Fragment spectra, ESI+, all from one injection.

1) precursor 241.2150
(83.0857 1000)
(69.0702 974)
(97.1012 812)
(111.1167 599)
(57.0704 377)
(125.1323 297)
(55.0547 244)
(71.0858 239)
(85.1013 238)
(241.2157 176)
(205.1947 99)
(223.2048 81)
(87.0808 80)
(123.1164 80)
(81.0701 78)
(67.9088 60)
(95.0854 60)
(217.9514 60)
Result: The ion is C15H29O2+. Retention time: 1345 s.
Peak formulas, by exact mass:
  55.0547 C4H7+
  57.0704 C4H9+
  69.0702 C5H9+
  71.0858 C5H11+
  81.0701 C6H9+
  83.0857 C6H11+
  85.1013 C6H13+
  87.0808 C5H11O+
  95.0854 C7H11+
  97.1012 C7H13+
  111.1167 C8H15+
  125.1323 C9H17+
  205.1947 C15H25+ (2 H2O lost)
  223.2048 C15H27O+ (H2O lost)
  241.2157 C15H29O2+ precursor

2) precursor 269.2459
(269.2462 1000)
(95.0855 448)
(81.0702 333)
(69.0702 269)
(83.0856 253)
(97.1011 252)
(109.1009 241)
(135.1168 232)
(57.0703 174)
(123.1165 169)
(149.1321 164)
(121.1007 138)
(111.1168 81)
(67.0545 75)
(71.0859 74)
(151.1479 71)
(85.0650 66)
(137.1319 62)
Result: The ion is C17H33O2+. Retention time: 1355 s.
Peak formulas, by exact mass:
  57.0703 C4H9+
  67.0545 C5H7+
  69.0702 C5H9+
  71.0859 C5H11+
  81.0702 C6H9+
  83.0856 C6H11+
  85.0650 C5H9O+
  95.0855 C7H11+
  97.1011 C7H13+
  109.1009 C8H13+
  111.1168 C8H15+
  121.1007 C9H13+
  135.1168 C10H15+
  137.1319 C10H17+
  151.1479 C11H19+
  269.2462 C17H33O2+ precursor

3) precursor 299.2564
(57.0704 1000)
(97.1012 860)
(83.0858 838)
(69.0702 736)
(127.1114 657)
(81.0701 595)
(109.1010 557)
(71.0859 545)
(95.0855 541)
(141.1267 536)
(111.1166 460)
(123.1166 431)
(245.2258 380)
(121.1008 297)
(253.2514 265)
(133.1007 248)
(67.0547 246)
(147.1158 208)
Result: The ion is C18H35O3+. Retention time: 1358 s.
Peak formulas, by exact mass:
  57.0704 C4H9+
  67.0547 C5H7+
  69.0702 C5H9+
  71.0859 C5H11+
  81.0701 C6H9+
  83.0858 C6H11+
  95.0855 C7H11+
  97.1012 C7H13+
  109.1010 C8H13+
  111.1166 C8H15+
  121.1008 C9H13+
  127.1114 C8H15O+
  133.1007 C10H13+
  141.1267 C9H17O+
  147.1158 C11H15+
  245.2258 C18H29+ (3 H2O lost)
  253.2514 C17H33O+ (CH2O2 lost)

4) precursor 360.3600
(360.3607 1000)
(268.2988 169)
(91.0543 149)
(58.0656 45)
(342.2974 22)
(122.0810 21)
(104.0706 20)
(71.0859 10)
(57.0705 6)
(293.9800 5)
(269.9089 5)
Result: [M]+ of C25H46N: Cetalkonium, CCCCCCCCCCCCCCCC[N+](C)(C)Cc1ccccc1, or an isomer much like it. Retention time: 1360 s.
Structure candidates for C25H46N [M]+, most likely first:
  Cetalkonium, CCCCCCCCCCCCCCCC[N+](C)(C)Cc1ccccc1 94%
  none of these 6%
Peak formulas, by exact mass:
  58.0656 C3H8N+
  71.0859 C5H11+
  91.0543 C7H7+
  268.2988 C18H38N+ (C7H8 lost)
  360.3607 C25H46N+ precursor

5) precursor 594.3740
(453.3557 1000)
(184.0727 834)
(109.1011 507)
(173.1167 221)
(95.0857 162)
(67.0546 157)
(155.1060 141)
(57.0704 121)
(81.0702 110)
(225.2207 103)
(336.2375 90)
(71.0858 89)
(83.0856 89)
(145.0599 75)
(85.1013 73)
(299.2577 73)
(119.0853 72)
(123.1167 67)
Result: The ion is C29H57NO9P+. Retention time: 1363 s.
Peak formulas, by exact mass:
  57.0704 C4H9+
  67.0546 C5H7+
  71.0858 C5H11+
  81.0702 C6H9+
  83.0856 C6H11+
  85.1013 C6H13+
  95.0857 C7H11+
  109.1011 C8H13+
  119.0853 C9H11+
  155.1060 C9H15O2+
  173.1167 C9H17O3+
  184.0727 C5H15NO4P+
  225.2207 C15H29O+
  299.2577 C18H35O3+
  336.2375 C16H34NO6+
  453.3557 C27H49O5+

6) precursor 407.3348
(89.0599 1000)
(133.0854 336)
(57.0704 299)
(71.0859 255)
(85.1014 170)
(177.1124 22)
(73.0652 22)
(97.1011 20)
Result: Putatively Laureth-5 (C22H46O6, [M+H]+): CCCCCCCCCCCCOCCOCCOCCOCCOCCO Branching and double-bond position are not determined by this spectrum. Retention time: 1366 s.
Peak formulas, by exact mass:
  57.0704 C4H9+
  71.0859 C5H11+
  73.0652 C4H9O+
  85.1014 C6H13+
  97.1011 C7H13+

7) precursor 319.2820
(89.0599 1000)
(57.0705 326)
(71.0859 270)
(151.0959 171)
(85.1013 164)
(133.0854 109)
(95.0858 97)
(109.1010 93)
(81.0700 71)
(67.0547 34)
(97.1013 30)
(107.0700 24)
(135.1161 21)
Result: Level 2: Triethylene Glycol Monododecyl Ether | C18H38O4 | [M+H]+ | CCCCCCCCCCCCOCCOCCOCCO Branching and double-bond position are not determined by this spectrum. Retention time: 1373 s.
Peak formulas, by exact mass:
  57.0705 C4H9+
  71.0859 C5H11+
  85.1013 C6H13+
  97.1013 C7H13+
  107.0700 C4H11O3+
  151.0959 C6H15O4+

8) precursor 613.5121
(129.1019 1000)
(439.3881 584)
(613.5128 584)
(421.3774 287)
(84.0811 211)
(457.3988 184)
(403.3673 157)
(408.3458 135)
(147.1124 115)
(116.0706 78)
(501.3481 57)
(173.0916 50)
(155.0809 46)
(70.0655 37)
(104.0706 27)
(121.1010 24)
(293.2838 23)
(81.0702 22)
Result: Likely formula C35H68N2O6 ([M+H]+, ion C35H69N2O6+). Class: Carboxylic acids and derivatives. Retention time: 1381 s.
Peak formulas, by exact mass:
  84.0811 C5H10N+
  116.0706 C5H10NO2+
  129.1019 C6H13N2O+
  147.1124 C6H15N2O2+
  155.0809 C7H11N2O2+
  173.0916 C7H13N2O3+
  408.3458 C25H46NO3+
  421.3774 C26H49N2O2+
  439.3881 C26H51N2O3+
  457.3988 C26H53N2O4+
  613.5128 C35H69N2O6+ precursor

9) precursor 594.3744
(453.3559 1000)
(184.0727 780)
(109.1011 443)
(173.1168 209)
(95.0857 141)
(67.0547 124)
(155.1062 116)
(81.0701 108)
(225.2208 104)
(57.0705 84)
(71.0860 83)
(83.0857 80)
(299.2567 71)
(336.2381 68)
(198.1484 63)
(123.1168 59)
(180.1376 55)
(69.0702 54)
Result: The ion is C29H57NO9P+. Class: Glycerophospholipids. Retention time: 1386 s.
Peak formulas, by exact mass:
  57.0705 C4H9+
  67.0547 C5H7+
  69.0702 C5H9+
  71.0860 C5H11+
  81.0701 C6H9+
  83.0857 C6H11+
  95.0857 C7H11+
  109.1011 C8H13+
  155.1062 C9H15O2+
  173.1168 C9H17O3+
  180.1376 C11H18NO+
  184.0727 C5H15NO4P+
  198.1484 C11H20NO2+
  225.2208 C15H29O+
  299.2567 C18H35O3+
  336.2381 C16H34NO6+
  453.3559 C27H49O5+

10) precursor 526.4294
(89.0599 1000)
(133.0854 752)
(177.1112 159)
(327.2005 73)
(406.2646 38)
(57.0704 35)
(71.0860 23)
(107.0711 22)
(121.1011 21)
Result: Likely formula C27H56O8 ([M+NH4]+, ion C27H60NO8+). Retention time: 1403 s.
Structure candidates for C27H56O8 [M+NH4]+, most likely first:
  CCCCCCCCCCCCCOCCOCCOCCOCCOCCOCCOCCO 19%
  CCCCCCCCCCCC(C)OCCOCCOCCOCCOCCOCCOCCO (in silico) 10%
  none of these 71%
Peak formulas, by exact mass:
  327.2005 C14H31O8+

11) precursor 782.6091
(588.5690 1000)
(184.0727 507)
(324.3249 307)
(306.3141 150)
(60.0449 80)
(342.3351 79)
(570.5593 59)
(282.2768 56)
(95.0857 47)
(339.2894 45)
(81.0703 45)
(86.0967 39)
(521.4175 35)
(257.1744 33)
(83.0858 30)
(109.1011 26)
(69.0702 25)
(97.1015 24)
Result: Unknown. Retention time: 1456 s.

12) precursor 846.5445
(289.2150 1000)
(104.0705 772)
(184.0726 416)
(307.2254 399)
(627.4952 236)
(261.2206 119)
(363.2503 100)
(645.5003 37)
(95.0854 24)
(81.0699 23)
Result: No annotation. Retention time: 1464 s.

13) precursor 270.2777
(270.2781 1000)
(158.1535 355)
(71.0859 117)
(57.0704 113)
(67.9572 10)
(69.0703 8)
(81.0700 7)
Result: Likely formula C17H35NO ([M+H]+, ion C17H36NO+). Retention time: 1478 s.
Structure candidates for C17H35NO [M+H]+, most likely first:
  N,N-bis(2-ethylhexyl)formamide, CCCCC(CC)CN(C=O)CC(CC)CCCC 28%
  N,N-dioctylformamide, CCCCCCCCN(C=O)CCCCCCCC 6%
  N-octylnonanamide, CCCCCCCCNC(=O)CCCCCCCC 4%
  none of these 62%
Peak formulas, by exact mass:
  57.0704 C4H9+
  71.0859 C5H11+
  158.1535 C9H20NO+
  270.2781 C17H36NO+ precursor

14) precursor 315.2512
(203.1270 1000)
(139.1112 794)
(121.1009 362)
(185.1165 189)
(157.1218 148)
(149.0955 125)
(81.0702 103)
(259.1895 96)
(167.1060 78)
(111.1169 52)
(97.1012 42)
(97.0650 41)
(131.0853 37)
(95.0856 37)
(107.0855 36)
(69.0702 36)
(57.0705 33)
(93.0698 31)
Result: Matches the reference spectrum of Dibutyl sebacate. Formula C18H34O4, ion [M+H]+, structure CCCCOC(=O)CCCCCCCCC(=O)OCCCC. Retention time: 1483 s.
Peak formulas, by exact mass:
  57.0705 C4H9+
  69.0702 C5H9+
  81.0702 C6H9+
  93.0698 C7H9+
  95.0856 C7H11+
  97.0650 C6H9O+
  97.1012 C7H13+
  107.0855 C8H11+
  111.1169 C8H15+
  121.1009 C9H13+
  131.0853 C10H11+
  139.1112 C9H15O+
  149.0955 C10H13O+
  157.1218 C9H17O2+
  167.1060 C10H15O2+
  185.1165 C10H17O3+
  203.1270 C10H19O4+
  259.1895 C14H27O4+ (C4H8 lost)

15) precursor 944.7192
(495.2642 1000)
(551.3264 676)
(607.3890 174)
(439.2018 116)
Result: No confident match or formula. Retention time: 1488 s.

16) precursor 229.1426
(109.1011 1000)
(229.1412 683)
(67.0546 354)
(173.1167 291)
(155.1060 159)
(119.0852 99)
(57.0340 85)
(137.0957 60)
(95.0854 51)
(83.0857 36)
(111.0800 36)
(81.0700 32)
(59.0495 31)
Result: Unknown. Retention time: 1503 s.

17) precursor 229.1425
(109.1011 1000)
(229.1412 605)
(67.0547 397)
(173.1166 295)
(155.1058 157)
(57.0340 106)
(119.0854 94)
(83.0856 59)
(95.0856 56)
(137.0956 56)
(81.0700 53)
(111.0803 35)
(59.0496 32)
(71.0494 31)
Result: No annotation. Retention time: 1526 s.

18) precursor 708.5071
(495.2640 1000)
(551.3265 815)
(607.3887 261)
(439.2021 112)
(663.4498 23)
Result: No annotation. Retention time: 1527 s.

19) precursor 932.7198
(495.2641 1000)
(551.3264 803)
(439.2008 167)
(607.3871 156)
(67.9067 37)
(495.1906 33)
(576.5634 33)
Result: No confident match or formula. Retention time: 1546 s.

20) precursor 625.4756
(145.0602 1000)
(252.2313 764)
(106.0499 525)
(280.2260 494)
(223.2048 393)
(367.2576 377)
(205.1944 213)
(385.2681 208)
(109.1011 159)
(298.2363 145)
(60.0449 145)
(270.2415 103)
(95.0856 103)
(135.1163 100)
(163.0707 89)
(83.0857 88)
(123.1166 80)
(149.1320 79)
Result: Likely formula C35H64N2O7 ([M+H]+, ion C35H65N2O7+). Retention time: 1555 s.
Structure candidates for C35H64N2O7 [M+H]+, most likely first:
  CCCCCC=CCCCCCCCC(=O)OC(CCCCCCC)CCCCCCC(=O)NCC(=O)NC(CO)C(=O)O 16%
  CC(C)CCCCCCCC=CCCC(=O)OC(CCCCCCCCCC(C)C)CC(=O)NCC(=O)NC(CO)C(=O)O (in silico) 11%
  none of these 73%
Peak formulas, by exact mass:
  60.0449 C2H6NO+
  83.0857 C6H11+
  95.0856 C7H11+
  106.0499 C3H8NO3+
  109.1011 C8H13+
  135.1163 C10H15+
  145.0602 C5H9N2O3+
  149.1320 C11H17+
  163.0707 C5H11N2O4+
  205.1944 C15H25+
  223.2048 C15H27O+
  252.2313 C16H30NO+
  270.2415 C16H32NO2+
  280.2260 C17H30NO2+
  298.2363 C17H32NO3+
  367.2576 C20H35N2O4+
  385.2681 C20H37N2O5+

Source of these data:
Source: Roseibacterium elongatum
Instrument: Q Exactive Plus
Preparation in this study: Bacterial metabolite extracts analysed on a Q Exactive Plus LC-MS/MS.
Study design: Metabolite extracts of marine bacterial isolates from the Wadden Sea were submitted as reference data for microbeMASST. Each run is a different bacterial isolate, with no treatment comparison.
Material: bacterial metabolite extract
Setting: Wadden Sea isolate
Dataset: microbeMASST submission MPI Bremen
MassIVE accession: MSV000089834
